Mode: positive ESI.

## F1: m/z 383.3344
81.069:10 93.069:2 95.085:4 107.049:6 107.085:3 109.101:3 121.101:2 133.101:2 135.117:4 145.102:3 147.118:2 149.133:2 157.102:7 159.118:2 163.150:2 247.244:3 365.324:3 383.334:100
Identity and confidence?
The ion is C27H43O+. Class: Steroids and steroid derivatives. (p = 0.98). Observed at 613 s.
Structure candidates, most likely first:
- 3,5-cholestadien-7-one, CC(C)CCCC(C)C1CCC2C3C(=O)C=C4C=CCCC4(C)C3CCC12C as [M+H]+, p=0.09
- CC(C)CCCC(C)C1CCC2C3=CC=C4CC(=O)CCC4(C)C3CCC21C as [M+H]+, p=0.09
- 7-Oxocholesterol, CC(C)CCCC(C)C1CCC2C3C(=O)C=C4CC(O)CCC4(C)C3CCC12C as [M+H-H2O]+, p=0.03
- CC(C)CCCC(C)C1CCC2C3CC=C4CC(O)CC(O)(O)C4(C)C3CCC12C as [M+H-2H2O]+, p=0.03
- 4beta,7alpha-dihydroxycholesterol, CC(C)CCCC(C)C1CCC2C3C(O)C=C4C(O)C(O)CCC4(C)C3CCC12C as [M+H-2H2O]+, p=0.03
- other, p=0.73
Fragment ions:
- 81.069 C6H9+
- 93.069 C7H9+
- 95.085 C7H11+
- 107.049 C7H7O+
- 107.085 C8H11+
- 109.101 C8H13+
- 121.101 C9H13+
- 133.101 C10H13+
- 135.117 C10H15+
- 145.102 C11H13+
- 147.118 C11H15+
- 149.133 C11H17+
- 157.102 C12H13+
- 159.118 C12H15+
- 163.150 C12H19+
- 247.244 C18H31+
- 365.324 C27H41+ (loss of H2O)
- 383.334 C27H43O+ (precursor)

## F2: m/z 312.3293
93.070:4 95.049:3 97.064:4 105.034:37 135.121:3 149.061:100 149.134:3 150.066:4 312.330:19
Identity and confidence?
No annotation. Observed at 592 s.

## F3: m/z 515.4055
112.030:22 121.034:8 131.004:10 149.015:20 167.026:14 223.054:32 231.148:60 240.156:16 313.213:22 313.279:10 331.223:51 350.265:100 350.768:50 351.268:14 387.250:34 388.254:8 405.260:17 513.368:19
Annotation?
Unassigned. Observed at 478 s.

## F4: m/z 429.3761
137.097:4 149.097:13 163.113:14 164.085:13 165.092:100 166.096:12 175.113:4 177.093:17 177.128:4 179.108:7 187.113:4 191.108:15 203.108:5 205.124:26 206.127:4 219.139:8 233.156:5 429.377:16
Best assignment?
The ion is C29H49O2+. Class: Prenol lipids. (p = 0.99). Observed at 634 s.
Structure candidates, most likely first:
- Cc1c(C)c2c(c(C)c1O)C=CC(C)(CCCC(C)CCCC(C)CCCC(C)C)O2 as [M+H]+, p=0.12
- Tocopherylquinone, CC1=C(C)C(=O)C(CCC(C)(O)CCCC(C)CCCC(C)CCCC(C)C)=C(C)C1=O as [M+H-H2O]+, p=0.09
- Cc1c(C)c2c(c(C)c1O)CCC(C)(CCCC(C)CCCC(C)CCCC(C)(C)O)O2 as [M+H-H2O]+, p=0.04
- 13-hydroxy-alpha-tocopherol, Cc1c(C)c2c(c(C)c1O)CCC(C)(CCCC(C)CCCC(C)CCCC(C)CO)O2 as [M+H-H2O]+, p=0.03
- other, p=0.72
Fragment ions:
- 149.097 C10H13O+
- 163.113 C11H15O+
- 165.092 C10H13O2+
- 177.093 C11H13O2+
- 179.108 C11H15O2+
- 191.108 C12H15O2+
- 203.108 C13H15O2+
- 205.124 C13H17O2+
- 219.139 C14H19O2+
- 233.156 C15H21O2+
- 429.377 C29H49O2+ (precursor)

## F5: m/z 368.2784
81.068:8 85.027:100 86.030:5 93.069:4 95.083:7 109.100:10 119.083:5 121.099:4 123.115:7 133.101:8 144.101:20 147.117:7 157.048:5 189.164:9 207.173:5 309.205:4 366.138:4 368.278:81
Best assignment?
The ion is C21H38NO4+. (p = 1.00). Observed at 339 s.
Fragment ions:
- 81.068 C6H9+
- 85.027 C4H5O2+
- 93.069 C7H9+
- 109.100 C8H13+
- 133.101 C10H13+
- 144.101 C7H14NO2+
- 147.117 C11H15+
- 157.048 C7H9O4+
- 189.164 C14H21+
- 207.173 C14H23O+
- 368.278 C21H38NO4+ (precursor)

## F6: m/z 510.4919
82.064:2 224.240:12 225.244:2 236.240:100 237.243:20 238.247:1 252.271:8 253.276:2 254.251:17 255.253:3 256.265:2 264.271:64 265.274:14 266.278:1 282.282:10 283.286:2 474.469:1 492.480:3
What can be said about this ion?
Lipid: Cer 32:1;O2 (C32H63NO3, [M+H]+). Observed at 617 s.
Fragment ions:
- 224.240 C15H30N+
- 236.240 C16H30N+
- 252.271 C17H34N+
- 254.251 C16H32NO+
- 264.271 C18H34N+
- 282.282 C18H36NO+

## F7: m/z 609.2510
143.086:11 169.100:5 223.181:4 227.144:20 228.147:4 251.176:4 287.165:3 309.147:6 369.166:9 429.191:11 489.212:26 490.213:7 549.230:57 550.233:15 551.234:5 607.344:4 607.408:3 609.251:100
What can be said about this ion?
C28H42NaO13+; most likely C28H42O13 as [M+Na]+. No structure assigned. (p = 0.95). Observed at 318 s.
Fragment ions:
- 143.086 C11H11+
- 227.144 C16H19O+
- 369.166 C20H26NaO5+
- 429.191 C22H30NaO7+
- 549.230 C26H38NaO11+ (loss of C2H4O2)
- 609.251 C28H42NaO13+ (precursor)

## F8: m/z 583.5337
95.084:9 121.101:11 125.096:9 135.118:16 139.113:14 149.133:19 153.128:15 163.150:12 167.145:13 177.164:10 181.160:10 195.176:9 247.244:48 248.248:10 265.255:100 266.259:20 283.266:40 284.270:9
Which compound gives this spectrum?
C36H71O5+; most likely C36H70O5 as [M+H]+. No structure assigned. (p = 0.94). Observed at 630 s.
Structure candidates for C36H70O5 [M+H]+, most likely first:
- 12-(12-hydroxyoctadecanoyloxy)octadecanoic acid, CCCCCCC(O)CCCCCCCCCCC(=O)OC(CCCCCC)CCCCCCCCCCC(=O)O, p=0.13
- 12-(7-hydroxyoctadecanoyloxy)octadecanoic acid, CCCCCCCCCCCC(O)CCCCCC(=O)OC(CCCCCC)CCCCCCCCCCC(=O)O, p=0.06
- other, p=0.81
Fragment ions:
- 95.084 C7H11+
- 121.101 C9H13+
- 125.096 C8H13O+
- 135.118 C10H15+
- 139.113 C9H15O+
- 149.133 C11H17+
- 153.128 C10H17O+
- 163.150 C12H19+
- 167.145 C11H19O+
- 177.164 C13H21+
- 181.160 C12H21O+
- 195.176 C13H23O+
- 247.244 C18H31+
- 265.255 C18H33O+
- 283.266 C18H35O2+

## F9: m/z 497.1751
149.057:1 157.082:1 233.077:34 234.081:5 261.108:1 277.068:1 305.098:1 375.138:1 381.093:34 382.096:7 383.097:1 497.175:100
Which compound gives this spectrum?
C25H30NaO9+; most likely C25H30O9 as [M+Na]+. No structure assigned. Class: Benzene and substituted derivatives. (p = 0.92). Observed at 341 s.
Fragment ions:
- 233.077 C11H14NaO4+
- 305.098 C14H18NaO6+
- 381.093 C19H18NaO7+
- 497.175 C25H30NaO9+ (precursor)

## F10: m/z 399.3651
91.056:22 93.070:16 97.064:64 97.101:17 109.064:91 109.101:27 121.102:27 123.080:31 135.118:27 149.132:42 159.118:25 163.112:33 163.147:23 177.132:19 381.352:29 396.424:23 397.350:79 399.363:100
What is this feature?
The ion is C28H47O+. Class: Steroids and steroid derivatives. (p = 0.98). Observed at 633 s.
Fragment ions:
- 91.056 C7H7+
- 93.070 C7H9+
- 97.064 C6H9O+
- 97.101 C7H13+
- 109.064 C7H9O+
- 109.101 C8H13+
- 121.102 C9H13+
- 123.080 C8H11O+
- 135.118 C10H15+
- 149.132 C11H17+
- 159.118 C12H15+
- 163.112 C11H15O+
- 163.147 C12H19+
- 381.352 C28H45+ (loss of H2O)
- 399.363 C28H47O+ (precursor)

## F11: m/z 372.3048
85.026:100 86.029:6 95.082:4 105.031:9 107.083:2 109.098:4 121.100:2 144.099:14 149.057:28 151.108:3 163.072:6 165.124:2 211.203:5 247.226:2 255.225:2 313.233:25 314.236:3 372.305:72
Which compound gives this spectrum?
No confident match or formula. Observed at 385 s.

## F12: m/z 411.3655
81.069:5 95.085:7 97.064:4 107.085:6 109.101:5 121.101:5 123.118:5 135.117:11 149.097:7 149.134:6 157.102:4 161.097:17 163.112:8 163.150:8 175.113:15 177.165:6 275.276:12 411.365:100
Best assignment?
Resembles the [M+H]+ spectrum of a known compound (CC(C)CCCC(C)C1CCC2C3=CC=C4CC(=O)CCC4(C)C3CCC21C, m/z 383.3308); the precursor differs by +C2H4. So [M+H]+ of C29H46O. The scaffold is a hypothesis. Observed at 633 s.
Fragment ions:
- 95.085 C7H11+
- 97.064 C6H9O+
- 107.085 C8H11+
- 109.101 C8H13+
- 121.101 C9H13+
- 123.118 C9H15+
- 135.117 C10H15+
- 149.097 C10H13O+
- 149.134 C11H17+
- 157.102 C12H13+
- 161.097 C11H13O+
- 163.112 C11H15O+
- 163.150 C12H19+
- 175.113 C12H15O+
- 177.165 C13H21+
- 275.276 C20H35+
- 411.365 C29H47O+ (precursor)

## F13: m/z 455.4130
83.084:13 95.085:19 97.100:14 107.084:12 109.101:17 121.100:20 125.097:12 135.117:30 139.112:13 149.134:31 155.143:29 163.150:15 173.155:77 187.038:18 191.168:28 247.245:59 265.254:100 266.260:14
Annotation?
C28H55O4+; most likely C28H54O4 as [M+H]+. No structure assigned. Class: Fatty Acyls. (p = 1.00). Observed at 609 s.
Fragment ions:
- 95.085 C7H11+
- 97.100 C7H13+
- 107.084 C8H11+
- 109.101 C8H13+
- 121.100 C9H13+
- 125.097 C8H13O+
- 135.117 C10H15+
- 139.112 C9H15O+
- 149.134 C11H17+
- 155.143 C10H19O+
- 163.150 C12H19+
- 173.155 C10H21O2+
- 247.245 C18H31+
- 265.254 C18H33O+

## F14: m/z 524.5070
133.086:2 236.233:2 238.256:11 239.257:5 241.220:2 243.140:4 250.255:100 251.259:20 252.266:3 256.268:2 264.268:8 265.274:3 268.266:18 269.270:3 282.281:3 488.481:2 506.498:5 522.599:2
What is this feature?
C33H66NO3+; most likely C33H65NO3 as [M+H]+. No structure assigned. Class: Sphingolipids. (p = 1.00). Observed at 635 s.
Fragment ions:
- 250.255 C17H32N+
- 264.268 C18H34N+
- 268.266 C17H34NO+
- 506.498 C33H64NO2+ (loss of H2O)

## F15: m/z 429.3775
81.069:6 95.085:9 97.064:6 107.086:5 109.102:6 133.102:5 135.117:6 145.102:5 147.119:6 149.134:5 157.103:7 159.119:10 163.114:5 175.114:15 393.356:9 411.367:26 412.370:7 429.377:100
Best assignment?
The ion is C29H49O2+. Class: Steroids and steroid derivatives. (p = 1.00). Observed at 565 s.
Fragment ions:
- 81.069 C6H9+
- 95.085 C7H11+
- 97.064 C6H9O+
- 107.086 C8H11+
- 109.102 C8H13+
- 133.102 C10H13+
- 135.117 C10H15+
- 145.102 C11H13+
- 147.119 C11H15+
- 149.134 C11H17+
- 157.103 C12H13+
- 159.119 C12H15+
- 163.114 C11H15O+
- 175.114 C12H15O+
- 393.356 C29H45+ (loss of 2 H2O)
- 411.367 C29H47O+ (loss of H2O)
- 429.377 C29H49O2+ (precursor)

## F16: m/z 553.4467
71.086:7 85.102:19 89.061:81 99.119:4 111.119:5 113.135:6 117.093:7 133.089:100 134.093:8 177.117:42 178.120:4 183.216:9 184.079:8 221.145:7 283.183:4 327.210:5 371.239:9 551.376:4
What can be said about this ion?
The ion is C28H61N2O8+. Another ion of the same compound would help confirm this. (p = 0.93). Observed at 444 s.
Fragment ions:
- 71.086 C5H11+
- 85.102 C6H13+
- 327.210 C13H31N2O7+
- 371.239 C15H35N2O8+

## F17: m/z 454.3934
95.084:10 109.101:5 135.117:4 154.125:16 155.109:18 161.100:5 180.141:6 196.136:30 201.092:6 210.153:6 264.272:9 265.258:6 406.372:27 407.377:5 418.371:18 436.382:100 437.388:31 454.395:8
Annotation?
The ion is C27H52NO4+. (p = 1.00). Observed at 568 s.
Fragment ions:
- 95.084 C7H11+
- 109.101 C8H13+
- 135.117 C10H15+
- 264.272 C18H34N+
- 406.372 C26H48NO2+ (loss of CH4O2)
- 418.371 C27H48NO2+ (loss of 2 H2O)
- 436.382 C27H50NO3+ (loss of H2O)
- 454.395 C27H52NO4+ (precursor)

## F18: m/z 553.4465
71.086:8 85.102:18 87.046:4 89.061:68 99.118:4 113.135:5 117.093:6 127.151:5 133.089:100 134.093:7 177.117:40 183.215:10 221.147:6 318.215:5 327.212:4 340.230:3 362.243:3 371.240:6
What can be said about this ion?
The ion is C28H61N2O8+. Another ion of the same compound would help confirm this. (p = 0.92). Observed at 445 s.
Fragment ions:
- 71.086 C5H11+
- 85.102 C6H13+
- 327.212 C13H31N2O7+
- 371.240 C15H35N2O8+

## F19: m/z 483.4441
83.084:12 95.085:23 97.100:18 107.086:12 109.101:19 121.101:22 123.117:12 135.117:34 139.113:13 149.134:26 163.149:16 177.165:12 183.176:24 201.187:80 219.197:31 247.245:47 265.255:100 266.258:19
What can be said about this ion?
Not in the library, but it fragments like a known compound (CCCCCCCCCCCCCCCCCCCC(OC(=O)CCCCCCCCCCC)C(=O)O) offset by -42.0470 = -C3H6. Likely C30H58O4, observed as [M+H]+. The link is tentative. Observed at 636 s.
Fragment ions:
- 107.086 C8H11+
- 109.101 C8H13+
- 121.101 C9H13+
- 123.117 C9H15+
- 135.117 C10H15+
- 139.113 C9H15O+
- 149.134 C11H17+
- 163.149 C12H19+
- 177.165 C13H21+
- 201.187 C12H25O2+
- 219.197 C12H27O3+
- 247.245 C18H31+
- 265.255 C18H33O+

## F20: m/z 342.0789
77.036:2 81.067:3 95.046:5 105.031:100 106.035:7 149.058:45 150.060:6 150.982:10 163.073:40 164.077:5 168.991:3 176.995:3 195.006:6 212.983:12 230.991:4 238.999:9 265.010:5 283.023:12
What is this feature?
Unknown. Observed at 367 s.

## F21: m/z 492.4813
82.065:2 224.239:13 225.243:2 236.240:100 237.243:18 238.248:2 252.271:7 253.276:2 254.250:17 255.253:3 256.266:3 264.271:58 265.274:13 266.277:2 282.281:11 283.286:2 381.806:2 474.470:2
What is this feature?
Fragments are those of a ceramide. Mass fits Cer 32:1;O2, C32H63NO3, as [M+H-H2O]+. Observed at 617 s.
Fragment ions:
- 224.239 C15H30N+
- 236.240 C16H30N+
- 252.271 C17H34N+
- 254.250 C16H32NO+
- 264.271 C18H34N+
- 282.281 C18H36NO+

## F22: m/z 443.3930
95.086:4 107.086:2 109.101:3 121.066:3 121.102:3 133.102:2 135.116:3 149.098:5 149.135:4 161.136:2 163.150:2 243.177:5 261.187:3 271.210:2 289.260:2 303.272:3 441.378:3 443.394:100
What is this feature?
The ion is C30H51O2+. (p = 0.98). Observed at 558 s.
Fragment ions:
- 95.086 C7H11+
- 107.086 C8H11+
- 109.101 C8H13+
- 121.066 C8H9O+
- 121.102 C9H13+
- 133.102 C10H13+
- 135.116 C10H15+
- 149.098 C10H13O+
- 163.150 C12H19+
- 243.177 C17H23O+
- 261.187 C17H25O2+
- 443.394 C30H51O2+ (precursor)

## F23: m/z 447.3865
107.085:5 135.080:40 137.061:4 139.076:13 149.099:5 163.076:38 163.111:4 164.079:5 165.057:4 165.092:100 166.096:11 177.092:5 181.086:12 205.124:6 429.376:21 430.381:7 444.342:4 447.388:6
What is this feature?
The ion is C29H51O3+. Class: Prenol lipids. (p = 1.00). Observed at 628 s.
Fragment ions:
- 107.085 C8H11+
- 135.080 C9H11O+
- 137.061 C8H9O2+
- 139.076 C8H11O2+
- 163.076 C10H11O2+
- 163.111 C11H15O+
- 165.092 C10H13O2+
- 177.092 C11H13O2+
- 181.086 C10H13O3+
- 205.124 C13H17O2+
- 429.376 C29H49O2+ (loss of H2O)
- 447.388 C29H51O3+ (precursor)

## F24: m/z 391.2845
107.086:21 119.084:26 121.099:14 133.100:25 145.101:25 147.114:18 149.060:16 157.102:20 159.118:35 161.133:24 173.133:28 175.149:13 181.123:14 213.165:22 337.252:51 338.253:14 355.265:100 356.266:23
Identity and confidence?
C24H39O4+; most likely C24H38O4 as [M+H]+. No structure assigned. (p = 0.79). Observed at 320 s.
Structure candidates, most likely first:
- CC(CCC(=O)O)C1CCC2C3CC(=O)C4CC(O)CCC4(C)C3CCC12C as [M+H]+, p=0.16
- 3beta,7beta-Dihydroxychol-5-en-24-oic Acid, CC(CCC(=O)O)C1CCC2C3C(O)C=C4CC(O)CCC4(C)C3CCC12C as [M+H]+, p=0.06
- Muricholic acid, CC(CCC(=O)O)C1CCC2C3C(O)C(O)C4CC(O)CCC4(C)C3CCC12C as [M+H-H2O]+, p=0.04
- 12alpha-hydroxy-3-oxo-5beta-cholan-24-oate, CC(CCC(=O)O)C1CCC2C3CCC4CC(=O)CCC4(C)C3CC(O)C12C as [M+H]+, p=0.04
- other, p=0.70
Fragment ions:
- 107.086 C8H11+
- 119.084 C9H11+
- 133.100 C10H13+
- 145.101 C11H13+
- 149.060 C9H9O2+
- 157.102 C12H13+
- 159.118 C12H15+
- 161.133 C12H17+
- 173.133 C13H17+
- 175.149 C13H19+
- 181.123 C11H17O2+
- 213.165 C16H21+
- 337.252 C24H33O+ (loss of 3 H2O)
- 355.265 C24H35O2+ (loss of 2 H2O)

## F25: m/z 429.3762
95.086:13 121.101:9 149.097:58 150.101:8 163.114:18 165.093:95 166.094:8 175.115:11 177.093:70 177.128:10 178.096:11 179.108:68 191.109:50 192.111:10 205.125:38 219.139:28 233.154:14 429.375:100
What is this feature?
The ion is C29H49O2+. Class: Prenol lipids. (p = 0.94). Observed at 601 s.
Fragment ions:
- 95.086 C7H11+
- 121.101 C9H13+
- 149.097 C10H13O+
- 163.114 C11H15O+
- 165.093 C10H13O2+
- 177.093 C11H13O2+
- 177.128 C12H17O+
- 179.108 C11H15O2+
- 191.109 C12H15O2+
- 219.139 C14H19O2+
- 233.154 C15H21O2+
- 429.375 C29H49O2+ (precursor)

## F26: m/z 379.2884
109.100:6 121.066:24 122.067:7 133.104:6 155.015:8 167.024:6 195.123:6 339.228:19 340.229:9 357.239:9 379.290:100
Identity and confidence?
Not annotated. Observed at 486 s.

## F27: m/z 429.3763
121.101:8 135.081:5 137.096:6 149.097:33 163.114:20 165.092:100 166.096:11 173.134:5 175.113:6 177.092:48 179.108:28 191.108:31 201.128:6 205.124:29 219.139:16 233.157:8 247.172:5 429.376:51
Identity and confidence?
The ion is C29H49O2+. Class: Prenol lipids. (p = 0.99). Observed at 602 s.
Structure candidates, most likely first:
- Cc1c(C)c2c(c(C)c1O)C=CC(C)(CCCC(C)CCCC(C)CCCC(C)C)O2 as [M+H]+, p=0.12
- Tocopherylquinone, CC1=C(C)C(=O)C(CCC(C)(O)CCCC(C)CCCC(C)CCCC(C)C)=C(C)C1=O as [M+H-H2O]+, p=0.09
- Cc1c(C)c2c(c(C)c1O)CCC(C)(CCCC(C)CCCC(C)CCCC(C)(C)O)O2 as [M+H-H2O]+, p=0.04
- 13-hydroxy-alpha-tocopherol, Cc1c(C)c2c(c(C)c1O)CCC(C)(CCCC(C)CCCC(C)CCCC(C)CO)O2 as [M+H-H2O]+, p=0.03
- other, p=0.72
Fragment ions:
- 121.101 C9H13+
- 135.081 C9H11O+
- 137.096 C9H13O+
- 149.097 C10H13O+
- 163.114 C11H15O+
- 165.092 C10H13O2+
- 173.134 C13H17+
- 175.113 C12H15O+
- 177.092 C11H13O2+
- 179.108 C11H15O2+
- 191.108 C12H15O2+
- 201.128 C14H17O+
- 205.124 C13H17O2+
- 219.139 C14H19O2+
- 233.157 C15H21O2+
- 247.172 C16H23O2+
- 429.376 C29H49O2+ (precursor)

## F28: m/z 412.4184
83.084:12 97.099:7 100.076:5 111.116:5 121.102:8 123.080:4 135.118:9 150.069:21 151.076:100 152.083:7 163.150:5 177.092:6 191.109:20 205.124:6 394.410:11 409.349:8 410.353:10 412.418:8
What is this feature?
C26H54NO2+ fits the precursor and fragments; [M+H]+ of C26H53NO2. Structure not assigned. Observed at 627 s.
Fragment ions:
- 83.084 C6H11+
- 97.099 C7H13+
- 100.076 C5H10NO+
- 111.116 C8H15+
- 121.102 C9H13+
- 123.080 C8H11O+
- 135.118 C10H15+
- 163.150 C12H19+
- 412.418 C26H54NO2+ (precursor)

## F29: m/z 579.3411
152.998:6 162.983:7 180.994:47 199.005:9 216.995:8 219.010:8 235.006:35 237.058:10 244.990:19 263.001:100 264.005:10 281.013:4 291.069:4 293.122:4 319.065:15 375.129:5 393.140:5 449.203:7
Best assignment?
Unknown. Observed at 494 s.

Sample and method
Source: Homo sapiens
Acquired on: maXis
Preparation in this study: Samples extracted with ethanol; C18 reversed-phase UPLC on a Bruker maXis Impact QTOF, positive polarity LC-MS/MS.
Clinical group: healthy late preterm infant
Material: feces
Method: C18 RP-UPLC maXis Impact positive mode
Accession: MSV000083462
